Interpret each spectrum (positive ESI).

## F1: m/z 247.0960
strong (>30%): 247.096 [C14H15O4+ (precursor)]
medium (5-30%): 175.039 [C10H7O3+ (loss of C4H8O)] 176.047 229.084 [C14H13O3+ (loss of H2O)]
weak (<5%): 103.035 145.099 147.044 [C9H7O2+] 177.054 [C10H9O3+ (loss of C4H6O)] 183.078 197.060 201.096 203.062 205.114 213.054 [C13H9O3+ (loss of CH6O)] 214.062 215.064 228.102 230.086
Annotation: Ion formula C14H15O4+; adduct and structure open. Class: Coumarins and derivatives. Eluted at 188 s.

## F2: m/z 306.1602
strong (>30%): 134.059 [C8H8NO+] 306.159 [C19H20N3O+ (precursor)]
medium (5-30%): 106.064 [C7H8N+] 116.048 [C8H6N+] 130.064 [C9H8N+] 247.123 [C17H15N2+ (loss of C2H5NO)] 260.099 264.052 275.115 276.126 282.089 288.148 [C19H18N3+ (loss of H2O)]
weak (<5%): 132.077 174.115 175.038 175.090 189.097 265.058
Annotation: Ion C19H20N3O+, likely [M+H]+ of C19H19N3O; structure open. Eluted at 288 s.

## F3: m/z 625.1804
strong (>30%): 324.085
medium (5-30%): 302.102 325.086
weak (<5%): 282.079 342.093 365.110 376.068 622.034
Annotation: Ion formula C32H30N2NaO10+; adduct and structure open. Class: Quinolines and derivatives. Eluted at 316 s.

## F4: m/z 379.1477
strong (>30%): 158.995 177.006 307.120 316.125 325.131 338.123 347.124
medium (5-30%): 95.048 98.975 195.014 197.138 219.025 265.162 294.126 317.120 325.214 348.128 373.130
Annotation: No annotation. Eluted at 258 s.

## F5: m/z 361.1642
strong (>30%): 233.043 [C12H9O5+] 247.058 [C13H11O5+] 258.113 289.107 [C16H17O5+ (loss of C4H8O)] 361.167 [C20H25O6+ (precursor)]
medium (5-30%): 201.047 203.030 204.042 204.069 205.048 [C11H9O4+] 217.045 227.068 231.028 [C12H7O5+] 259.096 [C15H15O4+] 273.109 276.121 290.107 315.157 [C19H23O4+ (loss of CH2O2)]
Annotation: Ion C20H25O6+, likely [M+H]+ of C20H24O6; structure open. Eluted at 301 s.

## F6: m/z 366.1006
strong (>30%): 203.070 [C12H11O3+] 245.081 [C14H13O4+] 366.101 [C17H20NO6S+ (precursor)]
medium (5-30%): 175.039 [C10H7O3+] 187.039 [C11H7O3+] 204.072
weak (<5%): 246.089
Annotation: Ion formula C17H20NO6S+; adduct and structure open. Class: Coumarins and derivatives. Eluted at 143 s.

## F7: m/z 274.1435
strong (>30%): 256.132 [C16H18NO2+ (loss of H2O)]
medium (5-30%): 224.106 [C15H14NO+ (loss of CH6O2)] 226.086 [C14H12NO2+ (loss of C2H8O)] 234.948 241.110 257.139 274.145 [C16H20NO3+ (precursor)]
weak (<5%): 188.069 200.063 202.086 [C12H12NO2+ (loss of C4H8O)] 209.081 225.108 227.093 242.109 257.110 257.978 260.888 272.092
Annotation: Ion C16H20NO3+, likely [M+H]+ of C16H19NO3; structure open. Class: Quinolines and derivatives. Eluted at 266 s.
Chance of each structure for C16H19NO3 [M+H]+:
COc1c(C=CC(C)(C)O)c(=O)n(C)c2ccccc12 (45%)
not listed (55%)

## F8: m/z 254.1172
strong (>30%): 105.033 [C7H5O+] 254.116 [C16H16NO2+ (precursor)]
medium (5-30%): 106.037
weak (<5%): 234.946
Annotation: Ion formula C16H16NO2+; adduct and structure open. Eluted at 268 s.

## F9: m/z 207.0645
strong (>30%): 119.048 [C8H7O+ (loss of C3H4O3)] 147.044 [C9H7O2+ (loss of C2H4O2)] 175.039 [C10H7O3+ (loss of CH4O)] 207.065 [C11H11O4+ (precursor)]
medium (5-30%): 91.054 [C7H7+] 118.041 125.988 157.038 157.064 161.037 164.043 176.017 179.070 [C10H11O3+ (loss of CO)] 184.968
weak (<5%): 84.961 151.078 160.010 192.030
Annotation: [M+H-H2O]+ of C11H12O5: Sinapic acid, COc1cc(C=CC(=O)O)cc(OC)c1O, or an isomer much like it. Class: Cinnamic acids and derivatives. Eluted at 166 s.
Chance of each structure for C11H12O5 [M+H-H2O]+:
Sinapic acid, COc1cc(C=CC(=O)O)cc(OC)c1O (40%)
not listed (60%)

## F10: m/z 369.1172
strong (>30%): 207.064 [C11H11O4+]
medium (5-30%): 119.048 [C8H7O+] 147.043 [C9H7O2+] 175.039 [C10H7O3+] 208.068 351.106 [C17H19O8+ (loss of H2O)] 369.118 [C17H21O9+ (precursor)]
weak (<5%): 81.032 109.026 176.041 179.069 352.108
Annotation: Ion formula C17H21O9+; adduct and structure open. Class: Cinnamic acids and derivatives. Eluted at 168 s.

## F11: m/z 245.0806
strong (>30%): 203.070 [C12H11O3+ (loss of C2H2O)] 245.081 [C14H13O4+ (precursor)]
medium (5-30%): 187.039 [C11H7O3+ (loss of C3H6O)] 212.046 227.070 [C14H11O3+ (loss of H2O)] 230.056
weak (<5%): 128.062 159.046 160.051 171.080 [C12H11O+ (loss of C2H2O3)] 175.038 [C10H7O3+ (loss of C4H6O)] 184.051 188.045 189.056 [C11H9O3+ (loss of C3H4O)] 199.076 [C13H11O2+ (loss of CH2O2)] 204.074 213.052 215.036
Annotation: Ion formula C14H13O4+; adduct and structure open. Eluted at 229 s.

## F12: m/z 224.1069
strong (>30%): 105.033 [C7H5O+] 224.106 [C15H14NO+ (precursor)]
medium (5-30%): 106.034
weak (<5%): 199.996
Annotation: Ion formula C15H14NO+; adduct and structure open. Eluted at 282 s.

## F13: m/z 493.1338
strong (>30%): 224.105 245.080 [C14H13O4+]
medium (5-30%): 105.032 [C7H5O+] 127.038 [C6H7O3+] 133.059 147.039 175.037 225.108 227.069 [C14H11O3+] 233.081 [C13H13O4+] 242.117 246.087 327.077 376.835 378.110 414.884 449.049 484.155
Annotation: Ion formula C23H25O12+; adduct and structure open. Eluted at 185 s.

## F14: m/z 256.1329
strong (>30%): 105.033 [C7H5O+] 135.080 [C9H11O+] 256.133 [C16H18NO2+ (precursor)]
weak (<5%): 105.063 106.035 120.055 135.048 136.080 143.007 148.077 199.075 201.172 229.050 231.098 233.021 234.955 252.100 252.949
Annotation: Ion formula C16H18NO2+; adduct and structure open. Class: Benzene and substituted derivatives. Eluted at 279 s.

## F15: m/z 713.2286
strong (>30%): 183.065 [C9H11O4+] 207.064 [C11H11O4+]
medium (5-30%): 175.039 [C10H7O3+] 208.069 369.118 [C17H21O9+]
weak (<5%): 119.050 141.052 147.041 184.069 351.106 370.126 457.149
Annotation: Ion formula C32H41O18+; adduct and structure open. Eluted at 199 s.

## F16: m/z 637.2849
strong (>30%): 415.211 [C24H31O6+] 475.232 [C26H35O8+]
medium (5-30%): 371.185 [C22H27O5+] 416.214 457.223 [C26H33O7+] 476.236 637.282 [C32H45O13+ (precursor)]
weak (<5%): 95.048 161.057 199.148 353.176 353.214 369.208 [C23H29O4+] 371.221 397.199 [C24H29O5+] 431.245 439.215 477.237
Annotation: Ion C32H45O13+, likely [M+H]+ of C32H44O13; structure open. Eluted at 258 s.

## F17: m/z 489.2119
strong (>30%): 161.059 [C10H9O2+] 489.211 [C26H33O9+ (precursor)]
medium (5-30%): 147.081 [C10H11O+] 187.078 193.100 [C15H13+] 197.094 [C14H13O+] 211.114 217.116 244.099 369.171 [C22H25O5+] 379.187 [C24H27O4+] 409.207 425.193 [C25H29O6+ (loss of CH2O2 + H2O)] 427.214 [C25H31O6+ (loss of CH2O3)] 443.200 445.221 [C25H33O7+ (loss of CO2)] 446.224 471.198 [C26H31O8+ (loss of H2O)]
Annotation: Ion formula C26H33O9+; adduct and structure open. Eluted at 258 s.
Chance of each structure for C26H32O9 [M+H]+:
Limonoate A-ring-lactone, CC1(C)OC2CC(=O)OCC23C1CC(=O)C1(C)C3CCC(C)(C(O)c2ccoc2)C12OC2C(=O)O (16%)
isolimonoic acid, CC1(C)OCC2(C(O)CC(=O)O)C1CC(=O)C1(C)C2CCC2(C)C(c3ccoc3)OC(=O)C3OC321 (10%)
Ichangin, CC(C)(O)C1CC(=O)C2(C)C(CCC3(C)C(c4ccoc4)OC(=O)C4OC432)C12COC(=O)CC2O (7%)
not listed (67%)

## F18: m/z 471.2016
strong (>30%): 425.197 [C25H29O6+ (loss of CH2O2)] 471.202 [C26H31O8+ (precursor)]
medium (5-30%): 161.059 [C10H9O2+] 407.182 [C25H27O5+ (loss of CH2O2 + H2O)] 426.201 427.210 [C25H31O6+ (loss of CO2)] 453.190 [C26H29O7+ (loss of H2O)]
weak (<5%): 81.032 [C5H5O+] 95.049 [C6H7O+] 183.081 [C13H11O+] 197.098 205.049 [C11H9O4+] 213.090 [C14H13O2+] 223.059 [C11H11O5+] 367.190 [C23H27O4+] 408.188 409.201 [C25H29O5+ (loss of CH2O3)] 428.212
Annotation: [M+H]+ of C26H30O8: Limonin, CC1(C)OC2CC(=O)OCC23C1CC(=O)C1(C)C3CCC2(C)C(c3ccoc3)OC(=O)C3OC321, or an isomer much like it. Eluted at 154 s.
Chance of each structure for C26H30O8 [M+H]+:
Limonin, CC1(C)OC2CC(=O)OCC23C1CC(=O)C1(C)C3CCC2(C)C(c3ccoc3)OC(=O)C3OC321 (41%)
not listed (59%)

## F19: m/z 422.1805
strong (>30%): 188.071 [C11H10NO2+] 242.117 [C15H16NO2+] 422.180 [C21H28NO8+ (precursor)]
medium (5-30%): 189.076 200.072 [C12H10NO2+] 224.106 [C15H14NO+] 243.119 260.127 [C15H18NO3+] 379.104
weak (<5%): 134.062 172.073 178.997 201.073 201.111 205.058 245.083 [C14H13O4+] 261.133 262.109
Annotation: Ion C21H28NO8+, likely [M+H]+ of C21H27NO8; structure open. Class: Quinolines and derivatives. Eluted at 148 s.

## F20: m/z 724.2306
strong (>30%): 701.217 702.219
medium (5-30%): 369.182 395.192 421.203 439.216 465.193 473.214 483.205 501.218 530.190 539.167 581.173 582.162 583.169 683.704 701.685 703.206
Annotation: No confident match or formula. Eluted at 192 s.

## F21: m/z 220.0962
strong (>30%): 159.067 220.096 [C12H14NO3+ (precursor)]
medium (5-30%): 130.065 [C9H8N+ (loss of C3H6O3)] 187.064 205.072
weak (<5%): 131.073 158.058 159.030 160.075 [C10H10NO+ (loss of C2H4O2)] 162.056 [C9H8NO2+ (loss of C3H6O)] 168.988 170.960 171.071 175.067 176.071 [C10H10NO2+ (loss of C2H4O)] 188.069 190.045 206.074
Annotation: Ion formula C12H14NO3+; adduct and structure open. Eluted at 231 s.

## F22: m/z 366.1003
strong (>30%): 203.070 [C12H11O3+] 366.100 [C17H20NO6S+ (precursor)]
medium (5-30%): 175.037 [C10H7O3+] 187.038 [C11H7O3+] 204.073 245.080 [C14H13O4+]
weak (<5%): 215.067 246.081
Annotation: Ion formula C17H20NO6S+; adduct and structure open. Class: Coumarins and derivatives. Eluted at 144 s.

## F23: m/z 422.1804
strong (>30%): 188.070 [C11H10NO2+] 242.117 [C15H16NO2+] 260.126 [C15H18NO3+] 422.180 [C21H28NO8+ (precursor)]
medium (5-30%): 189.072 200.069 [C12H10NO2+] 243.119
weak (<5%): 160.077 184.074 190.052 200.103 214.121 224.110 227.093 242.080 261.133 [C12H21O6+]
Annotation: Ion C21H28NO8+, likely [M+H]+ of C21H27NO8; structure open. Class: Quinolines and derivatives. Eluted at 147 s.

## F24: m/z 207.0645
strong (>30%): 175.038 [C10H7O3+ (loss of CH4O)] 207.064 [C11H11O4+ (precursor)]
medium (5-30%): 119.048 [C8H7O+ (loss of C3H4O3)] 147.044 [C9H7O2+ (loss of C2H4O2)]
weak (<5%): 91.051 121.028 132.020 136.054 148.047 149.024 157.036 158.042 164.044 176.007 176.040 179.068 180.078 184.965
Annotation: [M+H-H2O]+ of C11H12O5: Sinapic acid, COc1cc(C=CC(=O)O)cc(OC)c1O, or an isomer much like it. Class: Cinnamic acids and derivatives. Eluted at 168 s.
Chance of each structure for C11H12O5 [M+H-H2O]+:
Sinapic acid, COc1cc(C=CC(=O)O)cc(OC)c1O (41%)
not listed (59%)

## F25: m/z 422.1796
strong (>30%): 242.117 [C15H16NO2+] 260.127 [C15H18NO3+] 422.182 [C21H28NO8+ (precursor)]
medium (5-30%): 176.069 188.071 [C11H10NO2+] 189.073 200.070 [C12H10NO2+] 214.116 243.122 261.129
weak (<5%): 136.123 145.048 [C6H9O4+] 177.987 217.059 224.106 [C15H14NO+] 229.043 241.144 [C13H21O4+] 419.865
Annotation: Ion C21H28NO8+, likely [M+H]+ of C21H27NO8; structure open. Class: Quinolines and derivatives. Eluted at 150 s.

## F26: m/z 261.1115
strong (>30%): 205.049 [C11H9O4+ (loss of C4H8)] 261.112 [C15H17O4+ (precursor)]
medium (5-30%): 162.028 190.025 206.054 229.050 243.099 [C15H15O3+ (loss of H2O)] 254.950
weak (<5%): 145.025 149.059 [C9H9O2+] 169.062 177.052 207.063 211.954 230.063 236.937 250.106 258.961
Annotation: Ion C15H17O4+, likely [M+H]+ of C15H16O4; structure open. Class: Coumarins and derivatives. Eluted at 308 s.

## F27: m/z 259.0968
strong (>30%): 229.050 [C13H9O4+ (loss of C2H6)] 259.096 [C15H15O4+ (precursor)]
medium (5-30%): 203.035 [C11H7O4+ (loss of C4H8)] 205.049 [C11H9O4+ (loss of C4H6)] 217.049 [C12H9O4+ (loss of C3H6)] 227.071 [C14H11O3+ (loss of CH4O)] 230.062 234.945 252.952
weak (<5%): 109.039 115.054 [C9H7+] 159.047 171.081 [C12H11O+ (loss of C3H4O3)] 177.052 189.055 [C11H9O3+ (loss of C4H6O)] 190.025 236.952 254.941
Annotation: Ion formula C15H15O4+; adduct and structure open. Eluted at 282 s.

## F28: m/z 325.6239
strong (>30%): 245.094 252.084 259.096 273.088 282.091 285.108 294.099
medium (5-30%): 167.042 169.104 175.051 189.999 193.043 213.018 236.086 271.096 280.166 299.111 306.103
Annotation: No confident match or formula. Eluted at 156 s.

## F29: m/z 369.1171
strong (>30%): 175.039 [C10H7O3+] 207.065 [C11H11O4+]
medium (5-30%): 119.048 [C8H7O+] 147.043 [C9H7O2+] 208.068 351.106 [C17H19O8+ (loss of H2O)] 369.118 [C17H21O9+ (precursor)]
weak (<5%): 176.043 179.069 225.075
Annotation: Ion formula C17H21O9+; adduct and structure open. Class: Cinnamic acids and derivatives. Eluted at 167 s.

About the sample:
Organism or sample type: Citrus sinensis
MS platform: maXis 4G
Preparation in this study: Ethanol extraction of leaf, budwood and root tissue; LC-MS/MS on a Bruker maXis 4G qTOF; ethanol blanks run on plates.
Disease rating: 2
Setting: orchard grove
Extract: ethanol
Health: Survivor
Strain: Hamlin scion
Genotype: rootstock Swingle
Material: Roots
Title: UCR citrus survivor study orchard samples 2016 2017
